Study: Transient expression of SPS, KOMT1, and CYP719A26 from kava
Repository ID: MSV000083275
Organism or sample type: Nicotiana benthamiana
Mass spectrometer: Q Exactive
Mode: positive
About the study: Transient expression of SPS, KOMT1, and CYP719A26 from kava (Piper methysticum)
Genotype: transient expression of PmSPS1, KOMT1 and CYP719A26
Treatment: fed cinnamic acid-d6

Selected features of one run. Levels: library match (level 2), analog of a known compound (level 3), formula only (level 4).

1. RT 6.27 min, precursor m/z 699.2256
106.065 [100] <C7H8N+>
160.042 [18] <C6H10NO2S+>
333.090 [16]
201.066 [13]
174.055 [9] <C10H8NO2+>
259.071 [8]
163.086 [7] <C9H11N2O+>
192.048 [7] <C10H10NOS+>
191.081 [6] <C10H11N2O2+>
279.112 [6]
350.117 [4]
189.069 [4]
173.071 [3]
306.123 [3]
ID: The ion is C32H39N6O8S2+. Class: Peptidomimetics. Confidence 0.99.

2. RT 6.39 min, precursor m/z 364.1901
213.091 [100] <C14H13O2+ loss of C9H13NO>
225.091 [63] <C15H13O2+ loss of C8H13NO>
107.049 [28] <C7H7O+>
319.132 [13] <C21H19O3+ loss of C2H7N>
119.049 [11] <C8H7O+>
364.190 [6] <precursor>
ID: The ion is C23H26NO3+. Class: Benzene and substituted derivatives. Confidence 0.97.

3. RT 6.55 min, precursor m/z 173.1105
173.110 [100] <precursor>
100.112 [45] <C6H14N+ loss of C2H3NS>
83.085 [31] <C6H11+ loss of C2H6N2S>
91.032 [26] <C2H7N2S+ loss of C6H10>
74.006 [12] <C2H4NS+ loss of C6H13N>
55.054 [4] <C4H7+ loss of C4H10N2S>
142.068 [4] <C7H12NS+ loss of CH5N>
86.096 [2] <C5H12N+ loss of C3H5NS>
150.014 [2]
59.990 [1]
ID: C8H17N2S+; most likely C8H16N2S as [M+H]+. No structure assigned. Class: Thioureas. Confidence 0.97.
Candidates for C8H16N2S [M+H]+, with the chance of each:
1-cyclohexyl-3-methylthiourea, CNC(=S)NC1CCCCC1: 44%
something else: 56%

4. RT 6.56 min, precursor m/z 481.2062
233.153 [100] <C15H21O2+>
127.039 [35] <C6H7O3+>
85.028 [33] <C4H5O2+>
121.065 [22] <C8H9O+>
173.096 [21] <C12H13O+>
215.143 [19] <C15H19O+>
131.085 [17] <C10H11+>
109.028 [16] <C6H5O2+>
159.028 [14] <C6H7O5+>
105.018 [12] <C3H5O4+>
69.033 [11] <C4H5O+>
159.080 [10] <C11H11O+>
97.028 [8] <C5H5O2+>
99.044 [8] <C5H7O2+>
ID: The ion is C24H33O10+. Class: Prenol lipids. Confidence 0.99.

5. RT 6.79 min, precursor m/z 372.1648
173.096 [100] <C12H13O+ loss of C5H13NO7>
215.106 [65] <C14H15O2+ loss of C3H11NO6>
187.111 [60] <C13H15O+ loss of C4H11NO7>
145.101 [30] <C11H13+>
159.117 [26] <C12H15+>
121.065 [26] <C8H9O+>
105.070 [25] <C8H9+>
205.122 [24] <C13H17O2+ loss of C4H9NO6>
133.065 [22] <C9H9O+>
233.117 [21] <C14H17O3+ loss of C3H9NO5>
107.085 [21] <C8H11+>
197.096 [19] <C14H13O+ loss of C3H13NO7>
161.096 [9] <C11H13O+>
151.075 [9] <C9H11O2+>
ID: C17H26NO8+; most likely C17H22O8 as [M+NH4]+. No structure assigned. Confidence 0.97.

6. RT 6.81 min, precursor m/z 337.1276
173.096 [100] <C12H13O+ loss of C5H8O6>
187.111 [64] <C13H15O+ loss of C4H6O6>
121.065 [60] <C8H9O+>
145.101 [53] <C11H13+ loss of C6H8O7>
215.107 [30] <C14H15O2+ loss of C3H6O5>
105.070 [29] <C8H9+>
197.096 [28] <C14H13O+ loss of C3H8O6>
133.065 [25] <C9H9O+>
159.117 [24] <C12H15+ loss of C5H6O7>
159.080 [20] <C11H11O+ loss of C6H10O6>
107.049 [19] <C7H7O+>
163.039 [18] <C9H7O3+ loss of C8H14O4>
93.070 [16] <C7H9+>
169.102 [13] <C13H13+ loss of C4H8O7>
ID: C17H21O7+; most likely C17H20O7 as [M+H]+. No structure assigned. Confidence 0.80.

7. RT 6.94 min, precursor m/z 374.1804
217.122 [100] <C14H17O2+ loss of C3H11NO6>
93.070 [66] <C7H9+>
235.132 [61] <C14H19O3+ loss of C3H9NO5>
135.080 [61] <C9H11O+>
189.127 [42] <C13H17O+ loss of C4H11NO7>
121.065 [40] <C8H9O+>
199.112 [25] <C14H15O+ loss of C3H13NO7>
173.096 [24] <C12H13O+>
171.117 [22] <C13H15+>
107.085 [22] <C8H11+>
175.111 [21] <C12H15O+ loss of C5H13NO7>
207.138 [21] <C13H19O2+ loss of C4H9NO6>
99.044 [17] <C5H7O2+>
127.075 [15] <C7H11O2+>
ID: C17H28NO8+; most likely C17H24O8 as [M+NH4]+. No structure assigned. Confidence 0.87.

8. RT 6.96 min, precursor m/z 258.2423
142.159 [100] <C9H20N+ loss of C6H12O2>
258.242 [35] <precursor>
100.112 [16] <C6H14N+ loss of C9H18O2>
216.196 [3]
ID: C15H32NO2+; most likely C15H31NO2 as [M+H]+. No structure assigned. Confidence 0.93.

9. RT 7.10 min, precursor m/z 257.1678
257.168 [100] <precursor>
175.090 [27] <C7H15N2OS+ loss of C6H10>
93.012 [14]
83.085 [3] <C6H11+ loss of C7H14N2OS>
125.107 [1]
109.101 [1]
95.085 [1]
ID: C13H25N2OS+; most likely C13H24N2OS as [M+H]+. No structure assigned. Confidence 0.98.

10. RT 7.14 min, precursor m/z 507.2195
289.052 [100] <C9H14NaO9+>
245.063 [14] <C8H14NaO7+>
159.116 [14] <C12H15+>
287.037 [13] <C9H12NaO9+>
489.209 [12] <C24H34NaO9+ loss of H2O>
173.132 [7] <C13H17+>
507.220 [6] <precursor>
117.070 [5] <C9H9+>
271.042 [4] <C9H12NaO8+>
463.229 [4] <C23H36NaO8+ loss of CO2>
227.052 [4]
203.052 [3]
445.219 [3]
131.085 [3]
ID: C24H36NaO10+; most likely C24H36O10 as [M+Na]+. No structure assigned. Class: Prenol lipids. Confidence 0.99.

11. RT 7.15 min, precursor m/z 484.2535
159.117 [100] <C12H15+>
173.132 [43] <C13H17+>
201.163 [37] <C15H21+>
105.070 [36] <C8H9+>
119.086 [27] <C9H11+>
117.070 [24] <C9H9+>
145.101 [19] <C11H13+>
131.086 [15] <C10H11+>
109.101 [13] <C8H13+>
95.086 [13] <C7H11+>
85.028 [12] <C4H5O2+>
107.085 [11] <C8H11+>
127.039 [11] <C6H7O3+>
203.179 [10] <C15H23+>
ID: C24H38NO9+; most likely C24H34O9 as [M+NH4]+. No structure assigned. Confidence 0.90.

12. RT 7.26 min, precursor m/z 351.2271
277.154 [100] <C15H21N2O3+ loss of C4H10O>
161.071 [25] <C9H9N2O+ loss of C10H22O3>
205.097 [6] <C11H13N2O2+ loss of C8H18O2>
203.082 [4]
187.087 [3]
177.055 [3]
158.818 [2]
221.092 [2]
175.087 [2]
ID: C19H31N2O4+; most likely C19H30N2O4 as [M+H]+. No structure assigned. Confidence 0.73.

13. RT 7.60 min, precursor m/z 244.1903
226.180 [100] <C13H24NO2+ loss of H2O>
180.174 [55] <C12H22N+ loss of CH2O2 + H2O>
163.148 [36] <C12H19+ loss of CH7NO3>
83.085 [26] <C6H11+ loss of C7H15NO3>
181.158 [14] <C12H21O+ loss of CH5NO2>
81.070 [13] <C6H9+ loss of C7H17NO3>
198.185 [13] <C12H24NO+ loss of CH2O2>
142.068 [10]
121.101 [9] <C9H13+ loss of C4H13NO3>
97.101 [9] <C7H13+ loss of C6H13NO3>
107.085 [9] <C8H11+ loss of C5H15NO3>
95.085 [8] <C7H11+ loss of C6H15NO3>
208.170 [7] <C13H22NO+ loss of 2 H2O>
173.133 [7] <C13H17+ loss of H9NO3>
ID: C13H26NO3+; most likely C13H25NO3 as [M+H]+. No structure assigned. Class: Fatty Acyls. Confidence 0.98.
Candidates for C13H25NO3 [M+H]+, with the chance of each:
13-amino-13-oxotridecanoic acid, NC(=O)CCCCCCCCCCCC(=O)O (in silico): 21%
something else: 79%

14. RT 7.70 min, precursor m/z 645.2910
337.117 [100] <C19H17N2O4+>
166.086 [50] <C9H12NO2+>
325.118 [39] <C18H17N2O4+>
450.201 [36] <C25H28N3O5+ loss of C10H13NO3>
449.193 [36] <C25H27N3O5+•>
285.123 [32] <C16H17N2O3+>
204.065 [28] <C11H10NO3+>
297.122 [21] <C17H17N2O3+>
432.191 [18] <C25H26N3O4+>
490.196 [17] <C27H28N3O6+ loss of C8H13NO2>
136.076 [16] <C8H10NO+>
327.133 [16] <C18H19N2O4+>
448.184 [15] <C22H28N2O8+•>
284.115 [15] <C16H16N2O3+•>
ID: C35H41N4O8+; most likely C35H40N4O8 as [M+H]+. No structure assigned. Class: Tetrapyrroles and derivatives. Confidence 0.98.
Candidates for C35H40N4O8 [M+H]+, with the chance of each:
C=CC1=C(C)C(Cc2[nH]c(C3c4[nH]c(Cc5[nH]c(C=O)c(C)c5CCO)c(C)c4C(=O)C3C(=O)OC)c(CCC(=O)O)c2C)NC1=O: 48%
something else: 52%

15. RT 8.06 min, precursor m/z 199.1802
74.096 [100] <C4H12N+ loss of C7H11NO>
199.180 [33] <precursor>
100.076 [33] <C5H10NO+ loss of C6H13N>
83.085 [4] <C6H11+ loss of C5H12N2O>
72.044 [3]
125.002 [3]
117.102 [3]
ID: C11H23N2O+; most likely C11H22N2O as [M+H]+. No structure assigned. Class: Organic carbonic acids and derivatives. Confidence 0.96.
Candidates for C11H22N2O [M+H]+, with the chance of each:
3-cyclohexyl-1,1-diethylurea, CCN(CC)C(=O)NC1CCCCC1: 20%
something else: 80%

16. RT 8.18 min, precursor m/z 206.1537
105.070 [100] <C8H9+ loss of C5H11NO>
122.096 [80] <C8H12N+ loss of C5H8O>
57.070 [41] <C4H9+ loss of C9H11NO>
206.154 [30] <precursor>
85.065 [5] <C5H9O+ loss of C8H11N>
102.091 [2]
ID: C13H20NO+; most likely C13H19NO as [M+H]+. No structure assigned. Class: Fatty Acyls. Confidence 0.98.
Candidates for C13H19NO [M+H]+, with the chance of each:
N-(2-phenylethyl)pentanamide, CCCCC(=O)NCCc1ccccc1: 19%
3-methyl-n-(2-phenylethyl)butanamide, CC(C)CC(=O)NCCc1ccccc1: 19%
2-Methylbutyric acid 2-phenylethylamide, CCC(C)C(=O)NCCc1ccccc1: 3%
something else: 59%

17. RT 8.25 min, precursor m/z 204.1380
83.049 [100] <C5H7O+ loss of C8H11N>
105.070 [28] <C8H9+ loss of C5H9NO>
204.138 [13] <precursor>
122.096 [7] <C8H12N+ loss of C5H6O>
ID: The ion is C13H18NO+. Confidence 1.00.

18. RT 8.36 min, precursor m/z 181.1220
181.122 [100] <precursor>
135.117 [15] <C10H15+ loss of CH2O2>
163.111 [13] <C11H15O+ loss of H2O>
107.085 [6] <C8H11+ loss of C3H6O2>
121.101 [4] <C9H13+ loss of C2H4O2>
95.085 [4] <C7H11+ loss of C4H6O2>
145.101 [3] <C11H13+ loss of 2 H2O>
139.075 [3] <C8H11O2+ loss of C3H6>
93.070 [2] <C7H9+ loss of C4H8O2>
163.038 [2]
81.070 [2] <C6H9+ loss of C5H8O2>
121.065 [2]
56.965 [1]
123.081 [1] <C8H11O+ loss of C3H6O>
ID: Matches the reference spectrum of Dihydroactinidiolide. Formula C11H16O2, ion [M+H]+, structure CC1(C)CCCC2(C)OC(=O)C=C12. Compound class: Benzofurans.

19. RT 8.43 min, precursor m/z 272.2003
272.200 [100] <precursor>
216.138 [89] <C14H18NO+ loss of C4H8>
134.096 [33] <C9H12N+ loss of C9H14O>
174.127 [25] <C12H16N+ loss of C6H10O>
214.158 [20] <C15H20N+ loss of C3H6O>
158.096 [14] <C11H12N+ loss of C7H14O>
99.080 [5] <C6H11O+ loss of C12H15N>
198.128 [4] <C14H16N+ loss of C4H10O>
254.190 [4] <C18H24N+ loss of H2O>
160.075 [2]
ID: C18H26NO+; most likely C18H25NO as [M+H]+. No structure assigned. Confidence 0.92.

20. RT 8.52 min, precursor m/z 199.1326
111.044 [100] <C6H7O2+ loss of C5H12O>
181.122 [39] <C11H17O2+ loss of H2O>
163.111 [30] <C11H15O+ loss of 2 H2O>
125.060 [23] <C7H9O2+ loss of C4H10O>
135.117 [23] <C10H15+ loss of CH2O2 + H2O>
145.101 [18] <C11H13+ loss of 3 H2O>
107.085 [15] <C8H11+ loss of C3H8O3>
135.080 [13] <C9H11O+ loss of C2H8O2>
95.085 [11] <C7H11+ loss of C4H8O3>
158.154 [8]
74.096 [7]
93.070 [7] <C7H9+ loss of C4H10O3>
57.070 [7] <C4H9+ loss of C7H10O3>
85.065 [6] <C5H9O+ loss of C6H10O2>
ID: The ion is C11H19O3+. Confidence 1.00.

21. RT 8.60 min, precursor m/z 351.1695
351.169 [100] <precursor>
241.133 [98] <C15H17N2O+ loss of C6H6O2>
120.044 [49] <C7H6NO+>
148.075 [46] <C9H10NO+>
240.125 [35] <C15H16N2O+•>
111.044 [32] <C6H7O2+>
230.081 [19] <C13H12NO3+ loss of C8H11N>
ID: C21H23N2O3+; most likely C21H22N2O3 as [M+H]+. No structure assigned. Class: Benzene and substituted derivatives. Confidence 0.89.

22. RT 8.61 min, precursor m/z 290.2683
290.268 [100] <precursor>
242.247 [54] <C15H32NO+ loss of CH4O2>
122.081 [12] <C4H12NO3+ loss of C12H24>
74.060 [10] <C3H8NO+>
88.076 [5] <C4H10NO+>
56.050 [5] <C3H6N+>
58.065 [5] <C3H8N+>
118.086 [5] <C5H12NO2+ loss of C11H24O>
272.259 [4] <C16H34NO2+ loss of H2O>
80.948 [4]
57.070 [3] <C4H9+>
71.085 [1]
158.815 [1]
86.060 [1]
ID: C16H36NO3+; most likely C16H35NO3 as [M+H]+. No structure assigned. Class: Organonitrogen compounds. Confidence 0.89.
Candidates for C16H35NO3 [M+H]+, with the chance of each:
N,N-bis(2-hydroxyethyl)dodecan-1-amine oxide, CCCCCCCCCCCC[N+]([O-])(CCO)CCO: 49%
something else: 51%

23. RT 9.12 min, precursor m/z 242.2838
242.284 [100] <precursor>
71.085 [23] <C5H11+ loss of C11H25N>
57.070 [15] <C4H9+ loss of C12H27N>
130.159 [12] <C8H20N+ loss of C8H16>
80.948 [2]
182.154 [1]
158.824 [1]
120.134 [1]
ID: The ion is C16H36N+. Confidence 1.00.

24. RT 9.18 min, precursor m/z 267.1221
121.065 [100] <C8H9O+ loss of C6H10O4>
69.033 [60] <C4H5O+ loss of C10H14O4>
93.070 [32] <C7H9+ loss of C7H10O5>
83.049 [16] <C5H7O+ loss of C9H12O4>
85.028 [16] <C4H5O2+ loss of C10H14O3>
57.034 [11] <C3H5O+>
61.028 [11] <C2H5O2+>
111.044 [10] <C6H7O2+ loss of C8H12O3>
105.070 [8] <C8H9+ loss of C6H10O5>
129.054 [7] <C6H9O3+ loss of C8H10O2>
81.033 [6] <C5H5O+ loss of C9H14O4>
147.065 [6] <C6H11O4+ loss of C8H8O>
91.039 [6] <C3H7O3+ loss of C11H12O2>
99.044 [4] <C5H7O2+ loss of C9H12O3>
ID: The ion is C14H19O5+. Confidence 1.00.
Candidates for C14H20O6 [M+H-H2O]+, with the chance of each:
Cc1ccc(C2OC(CO)C(O)C(C(O)CO)O2)cc1: 6%
Cc1ccc(C2OCC(O)C(C(O)C(O)CO)O2)cc1: 6%
something else: 88%

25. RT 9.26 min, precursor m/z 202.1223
202.122 [100] <precursor>
187.099 [64] <C12H13NO+•>
174.127 [51] <C12H16N+ loss of CO>
132.081 [14] <C9H10N+ loss of C4H6O>
186.091 [4] <C12H12NO+ loss of CH4>
159.104 [3]
158.096 [2]
118.065 [2]
145.088 [2]
160.076 [1]
ID: The ion is C13H16NO+. Confidence 1.00.

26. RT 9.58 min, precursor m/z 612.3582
109.101 [100] <C8H13+>
97.028 [15] <C5H5O2+>
223.132 [15] <C13H19O3+>
127.112 [12] <C8H15O+>
127.039 [8] <C6H7O3+>
289.164 [4] <C14H25O6+>
83.085 [4]
271.153 [3]
145.049 [3]
ID: C28H54NO13+; most likely C28H50O13 as [M+NH4]+. No structure assigned. Class: Saccharolipids. Confidence 0.99.
Candidates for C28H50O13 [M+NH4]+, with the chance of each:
CCCCCCCC(=O)OCC1OC(OC2(COC(=O)CCCCCCC)OC(CO)C(O)C2O)C(O)C(O)C1O: 7%
CCCCCCCC(=O)OCC1OC(OC2(CO)OC(COC(=O)CCCCCCC)C(O)C2O)C(O)C(O)C1O: 7%
CC(C)CCCCC(=O)OCC1OC(OC2(COC(=O)CCCCC(C)C)OC(CO)C(O)C2O)C(O)C(O)C1O (in silico): 5%
CCCCCCCC(=O)OCC1OC(OC2(CO)OC(CO)C(O)C2OC(=O)CCCCCCC)C(O)C(O)C1O: 5%
CC(C)CCCCC(=O)OCC1OC(OC2(CO)OC(COC(=O)CCCCC(C)C)C(O)C2O)C(O)C(O)C1O (in silico): 4%
something else: 72%

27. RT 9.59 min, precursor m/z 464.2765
169.026 [100] <C4H10O5P+>
113.000 [55] <CH6O4P+>
335.257 [30] <C21H35O3+ loss of CH8NO4P>
95.085 [16] <C7H11+>
81.070 [16] <C6H9+>
93.070 [13] <C7H9+>
121.101 [13] <C9H13+>
261.221 [11] <C18H29O+>
67.054 [11] <C5H7+>
109.101 [10] <C8H13+>
135.117 [10] <C10H15+>
107.085 [9] <C8H11+>
187.036 [8] <C4H12O6P+>
133.101 [7] <C10H13+>
ID: C22H43NO7P+; most likely C22H39O7P as [M+NH4]+. No structure assigned. Class: Glycerophospholipids. Confidence 0.96.
Candidates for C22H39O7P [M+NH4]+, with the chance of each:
CCC=CCC=CCC=CCCCCCCCC(=O)OCC(O)COP(=O)(O)OC (in silico): 16%
CCC=CCC=CCC=CCCCCCCCC(=O)OC(CO)COP(=O)(O)OC (in silico): 3%
something else: 81%

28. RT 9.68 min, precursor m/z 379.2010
379.201 [100] <precursor>
269.164 [45] <C17H21N2O+ loss of C6H6O2>
120.044 [29] <C7H6NO+>
176.107 [18] <C11H14NO+>
253.133 [17] <C16H17N2O+ loss of C7H10O2>
230.081 [16] <C13H12NO3+ loss of C10H15N>
268.156 [14] <C17H20N2O+•>
111.044 [13] <C6H7O2+>
350.162 [5] <C21H22N2O3+•>
240.125 [2]
361.188 [1]
ID: C23H27N2O3+; most likely C23H26N2O3 as [M+H]+. No structure assigned. Class: Benzene and substituted derivatives. Confidence 0.82.

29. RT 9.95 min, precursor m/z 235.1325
57.070 [100] <C4H9+ loss of C10H10O3>
179.070 [81] <C10H11O3+ loss of C4H8>
235.133 [49] <precursor>
217.122 [14] <C14H17O2+ loss of H2O>
161.059 [11] <C10H9O2+ loss of C4H10O>
151.075 [7] <C9H11O2+ loss of C5H8O>
189.128 [5] <C13H17O+ loss of CH2O2>
175.076 [5] <C11H11O2+ loss of C3H8O>
119.049 [5] <C8H7O+ loss of C6H12O2>
162.067 [5]
124.087 [5]
175.112 [4] <C12H15O+ loss of C2H4O2>
207.139 [2]
158.816 [2]
ID: The ion is C14H19O3+. Confidence 1.00.

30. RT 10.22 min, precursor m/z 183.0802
105.033 [100] <C7H5O+ benzoyl>
113.963 [21]
183.080 [19] <precursor>
131.974 [7]
141.958 [5]
159.969 [4]
95.049 [3]
ID: C13H10O, seen as [M+H]+; assigned to Benzophenone, O=C(c1ccccc1)c1ccccc1. Class: Benzene and substituted derivatives. Confidence 0.94.
Candidates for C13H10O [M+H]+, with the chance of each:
Benzophenone, O=C(c1ccccc1)c1ccccc1: 94%
something else: 6%

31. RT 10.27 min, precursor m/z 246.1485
111.044 [100] <C6H7O2+ loss of C9H13N>
94.065 [30] <C6H8N+ loss of C9H12O2>
146.060 [19] <C9H8NO+ loss of C6H12O>
186.091 [18] <C12H12NO+ loss of C3H8O>
204.102 [11] <C12H14NO2+ loss of C3H6>
158.096 [6] <C11H12N+ loss of C4H8O2>
246.148 [4] <precursor>
ID: C15H20NO2+; most likely C15H19NO2 as [M+H]+. No structure assigned. Confidence 0.82.

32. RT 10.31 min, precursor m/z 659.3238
329.156 [100] <C14H26NaO7+>
371.167 [69] <C16H28NaO8+>
659.324 [44] <precursor>
311.146 [20] <C14H24NaO6+>
167.031 [9] <C6H8NaO4+>
353.156 [7] <C16H26NaO7+>
209.041 [2]
ID: C30H52NaO14+; most likely C30H52O14 as [M+Na]+. No structure assigned. Confidence 1.00.

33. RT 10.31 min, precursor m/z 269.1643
269.164 [100] <precursor>
148.075 [93] <C9H10NO+ (piece *C(=O)c1ccc(N(C)C)cc1)>
254.141 [30] <C16H18N2O+•>
210.091 [3] <C14H12NO+ loss of C3H9N>
ID: [M+H]+ of Michler`s ketone (C17H20N2O); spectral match. CN(C)c1ccc(C(=O)c2ccc(N(C)C)cc2)cc1
